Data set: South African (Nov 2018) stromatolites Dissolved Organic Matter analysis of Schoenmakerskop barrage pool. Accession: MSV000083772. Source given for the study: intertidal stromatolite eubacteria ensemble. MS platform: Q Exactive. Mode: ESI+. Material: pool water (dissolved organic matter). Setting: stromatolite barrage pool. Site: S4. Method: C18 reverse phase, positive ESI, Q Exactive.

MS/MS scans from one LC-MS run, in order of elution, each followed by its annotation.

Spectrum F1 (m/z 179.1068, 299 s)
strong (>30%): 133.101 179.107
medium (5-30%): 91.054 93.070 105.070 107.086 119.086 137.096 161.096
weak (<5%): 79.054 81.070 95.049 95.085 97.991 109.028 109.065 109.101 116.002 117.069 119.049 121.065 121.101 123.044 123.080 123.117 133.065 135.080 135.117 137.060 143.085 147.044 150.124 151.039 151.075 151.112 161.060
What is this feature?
Peaks explained: 161.096 C11H13O+, 119.086 C9H11+, 107.086 C8H11+, 105.070 C8H9+, 93.070 C7H9+, 91.054 C7H7+. Composition C11H15O2+; not identified further. (p = 1.00)

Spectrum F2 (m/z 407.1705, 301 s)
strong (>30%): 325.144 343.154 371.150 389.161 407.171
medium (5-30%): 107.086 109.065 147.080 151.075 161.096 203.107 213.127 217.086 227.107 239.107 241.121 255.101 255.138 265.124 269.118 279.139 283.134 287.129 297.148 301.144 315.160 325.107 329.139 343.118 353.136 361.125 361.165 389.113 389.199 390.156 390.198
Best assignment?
Main product ions: 389.161 C21H25O7+, 371.150 C21H23O6+, 343.154 C20H23O5+, 325.144 C20H21O4+. Composition C21H27O8+; not identified further. Likely class: Prenol lipids. (p = 1.00)

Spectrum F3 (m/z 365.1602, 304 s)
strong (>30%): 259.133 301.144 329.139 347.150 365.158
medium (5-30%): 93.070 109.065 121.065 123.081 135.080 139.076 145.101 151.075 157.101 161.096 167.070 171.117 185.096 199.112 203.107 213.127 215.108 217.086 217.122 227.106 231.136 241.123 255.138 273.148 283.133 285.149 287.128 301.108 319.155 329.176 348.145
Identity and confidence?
Assigned ions: 347.150 C19H23O6+, 301.144 C18H21O4+. Composition C19H25O7+; not identified further. (p = 1.00)

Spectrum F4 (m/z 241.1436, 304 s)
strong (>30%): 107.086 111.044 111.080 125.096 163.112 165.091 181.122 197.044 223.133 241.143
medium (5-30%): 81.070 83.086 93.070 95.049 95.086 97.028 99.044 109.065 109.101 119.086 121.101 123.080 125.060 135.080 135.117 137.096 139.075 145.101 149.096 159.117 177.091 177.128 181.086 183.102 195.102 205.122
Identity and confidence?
Assigned ions: 223.133 C13H19O3+, 181.122 C11H17O2+, 107.086 C8H11+. Ion C13H21O4+, likely [M+H]+ of C13H20O4; structure open. (p = 0.92)

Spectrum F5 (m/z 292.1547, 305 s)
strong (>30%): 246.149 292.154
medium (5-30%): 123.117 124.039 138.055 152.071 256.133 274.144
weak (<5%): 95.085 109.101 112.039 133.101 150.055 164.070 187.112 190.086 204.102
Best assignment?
Fragment formulas: 246.149 C15H20NO2+, 138.055 C7H8NO2+, 124.039 C6H6NO2+. Ion C16H22NO4+, likely [M+H]+ of C16H21NO4; structure open. (p = 0.98)

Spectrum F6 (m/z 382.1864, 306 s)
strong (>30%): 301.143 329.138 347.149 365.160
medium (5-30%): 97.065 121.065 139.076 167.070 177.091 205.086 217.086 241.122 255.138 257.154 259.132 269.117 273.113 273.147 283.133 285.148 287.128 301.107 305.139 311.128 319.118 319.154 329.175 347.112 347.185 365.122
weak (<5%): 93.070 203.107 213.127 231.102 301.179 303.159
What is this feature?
Main product ions: 365.160 C19H25O7+, 347.149 C19H23O6+, 329.138 C19H21O5+, 319.154 C18H23O5+, 301.143 C18H21O4+, 259.132 C16H19O3+. Composition C19H28NO7+; not identified further. (p = 1.00)

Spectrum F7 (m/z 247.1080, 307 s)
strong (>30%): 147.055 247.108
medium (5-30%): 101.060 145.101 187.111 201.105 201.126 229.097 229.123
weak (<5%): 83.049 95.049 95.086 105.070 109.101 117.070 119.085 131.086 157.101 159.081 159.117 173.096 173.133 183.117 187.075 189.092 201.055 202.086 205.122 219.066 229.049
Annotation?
Fragment formulas: 229.097 C13H13N2O2+, 147.055 C8H7N2O+, 145.101 C11H13+, 101.060 C5H9O2+. Ion C13H15N2O3+, likely [M+H]+ of C13H14N2O3; structure open. (p = 0.92)

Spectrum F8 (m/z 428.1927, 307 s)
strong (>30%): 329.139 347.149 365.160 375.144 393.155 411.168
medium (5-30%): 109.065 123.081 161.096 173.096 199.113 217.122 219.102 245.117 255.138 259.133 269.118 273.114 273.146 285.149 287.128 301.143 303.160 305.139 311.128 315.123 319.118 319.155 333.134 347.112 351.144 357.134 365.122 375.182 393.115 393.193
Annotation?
Main product ions: 393.155 C20H25O8+, 375.144 C20H23O7+, 365.160 C19H25O7+, 347.149 C19H23O6+. Ion C20H30NO9+, likely [M+NH4]+ of C20H26O9; structure open. (p = 0.95)

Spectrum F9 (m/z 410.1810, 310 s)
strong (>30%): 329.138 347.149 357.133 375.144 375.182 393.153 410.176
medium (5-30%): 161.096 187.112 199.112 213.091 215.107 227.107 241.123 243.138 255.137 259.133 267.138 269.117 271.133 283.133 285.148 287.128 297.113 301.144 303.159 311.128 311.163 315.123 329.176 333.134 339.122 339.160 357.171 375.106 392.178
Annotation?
Peaks explained: 393.153 C20H25O8+, 375.144 C20H23O7+. Ion C20H28NO8+, likely [M+NH4]+ of C20H24O8; structure open. (p = 0.96)

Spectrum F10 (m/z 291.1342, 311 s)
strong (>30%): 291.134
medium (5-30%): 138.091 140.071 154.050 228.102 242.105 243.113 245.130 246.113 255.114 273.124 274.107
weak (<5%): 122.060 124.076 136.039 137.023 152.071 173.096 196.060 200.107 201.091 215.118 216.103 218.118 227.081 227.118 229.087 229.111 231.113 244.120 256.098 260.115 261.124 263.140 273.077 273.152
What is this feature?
Main product ions: 273.124 C15H17N2O3+, 228.102 C14H14NO2+. Ion C15H19N2O4+, likely [M+H]+ of C15H18N2O4; structure open. (p = 0.81)

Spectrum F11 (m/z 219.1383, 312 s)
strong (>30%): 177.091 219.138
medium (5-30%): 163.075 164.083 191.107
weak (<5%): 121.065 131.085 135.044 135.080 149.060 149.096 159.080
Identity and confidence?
Fragment formulas: 191.107 C12H15O2+, 177.091 C11H13O2+, 163.075 C10H11O2+. Composition C14H19O2+; not identified further. (p = 0.99).
Chance of each structure for C14H18O2 [M+H]+: 2,2,7,7-tetramethyl-3,6-dihydrofuro[3,2-g][1]benzofuran, CC1(C)Cc2ccc3c(c2O1)OC(C)(C)C3: 0.06; 3,8-dimethyl-2,3,4,7,8,9-hexahydropyrano[2,3-g]chromene, CC1COc2cc3c(cc2C1)OCC(C)C3: 0.05; 2,2-dimethyl-7-(2-methylprop-2-enoxy)-3H-1-benzofuran, C=C(C)COc1cccc2c1OC(C)(C)C2: 0.04; not listed: 0.85

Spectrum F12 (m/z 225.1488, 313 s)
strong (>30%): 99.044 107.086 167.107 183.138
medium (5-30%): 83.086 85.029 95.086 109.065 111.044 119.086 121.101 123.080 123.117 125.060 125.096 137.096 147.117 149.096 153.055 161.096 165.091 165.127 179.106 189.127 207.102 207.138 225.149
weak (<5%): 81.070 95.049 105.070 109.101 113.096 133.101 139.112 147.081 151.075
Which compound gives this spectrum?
Composition C13H21O3+; not identified further. (p = 1.00)

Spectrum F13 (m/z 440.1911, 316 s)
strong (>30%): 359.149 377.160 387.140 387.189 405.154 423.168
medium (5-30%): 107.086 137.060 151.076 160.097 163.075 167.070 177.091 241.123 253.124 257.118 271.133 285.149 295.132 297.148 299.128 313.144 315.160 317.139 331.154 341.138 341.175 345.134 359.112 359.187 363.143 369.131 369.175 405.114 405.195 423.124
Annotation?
Fragments: 405.154 C21H25O8+, 377.160 C20H25O7+, 359.149 C20H23O6+, 345.134 C19H21O6+, 341.138 C20H21O5+, 313.144 C19H21O4+. Composition C21H30NO9+; not identified further. (p = 1.00)

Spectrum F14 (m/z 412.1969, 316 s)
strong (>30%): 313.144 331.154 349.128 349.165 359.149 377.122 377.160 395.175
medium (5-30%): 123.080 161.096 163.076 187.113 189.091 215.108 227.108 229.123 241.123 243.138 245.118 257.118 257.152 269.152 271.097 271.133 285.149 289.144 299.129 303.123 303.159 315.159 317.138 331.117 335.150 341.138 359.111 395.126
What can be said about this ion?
Main product ions: 377.160 C20H25O7+, 359.149 C20H23O6+, 331.154 C19H23O5+. Ion C20H30NO8+, likely [M+NH4]+ of C20H26O8; structure open. (p = 0.95)

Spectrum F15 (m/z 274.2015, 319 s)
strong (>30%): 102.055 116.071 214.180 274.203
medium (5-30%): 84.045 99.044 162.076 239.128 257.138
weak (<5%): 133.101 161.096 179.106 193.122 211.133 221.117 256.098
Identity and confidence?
Assigned ions: 214.180 C12H24NO2+, 162.076 C6H12NO4+, 116.071 C5H10NO2+, 102.055 C4H8NO2+, 99.044 C5H7O2+, 84.045 C4H6NO+. Ion C14H28NO4+, likely [M+H]+ of C14H27NO4; structure open. Likely class: Carboxylic acids and derivatives. (p = 0.97).
Chance of each structure for C14H27NO4 [M+H]+: 3-[2-carboxyethyl(octyl)amino]propanoic acid, CCCCCCCCN(CCC(=O)O)CCC(=O)O: 0.36; 3-[2-carboxyethyl(2-ethylhexyl)amino]propanoic acid, CCCCC(CC)CN(CCC(=O)O)CCC(=O)O: 0.18; not listed: 0.46

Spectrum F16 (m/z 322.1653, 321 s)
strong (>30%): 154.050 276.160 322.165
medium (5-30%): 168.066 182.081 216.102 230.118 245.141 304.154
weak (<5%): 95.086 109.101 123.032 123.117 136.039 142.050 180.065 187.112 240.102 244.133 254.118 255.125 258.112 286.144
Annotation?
Main product ions: 304.154 C17H22NO4+, 276.160 C16H22NO3+, 154.050 C7H8NO3+. Ion C17H24NO5+, likely [M+H]+ of C17H23NO5; structure open. (p = 0.99)

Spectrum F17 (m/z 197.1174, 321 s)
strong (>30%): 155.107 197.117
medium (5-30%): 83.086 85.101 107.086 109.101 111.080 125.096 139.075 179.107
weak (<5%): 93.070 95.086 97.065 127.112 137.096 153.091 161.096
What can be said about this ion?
Fragment formulas: 155.107 C9H15O2+, 125.096 C8H13O+, 109.101 C8H13+, 107.086 C8H11+. Composition C11H17O3+; not identified further. (p = 1.00)

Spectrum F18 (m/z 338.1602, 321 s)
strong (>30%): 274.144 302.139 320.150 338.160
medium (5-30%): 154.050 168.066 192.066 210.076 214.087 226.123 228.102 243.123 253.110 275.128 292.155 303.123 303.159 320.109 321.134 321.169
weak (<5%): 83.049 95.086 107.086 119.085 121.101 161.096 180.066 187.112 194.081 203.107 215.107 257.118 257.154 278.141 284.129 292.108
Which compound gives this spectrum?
Ion C17H24NO6+, likely [M+H]+ of C17H23NO6; structure open. (p = 0.84)
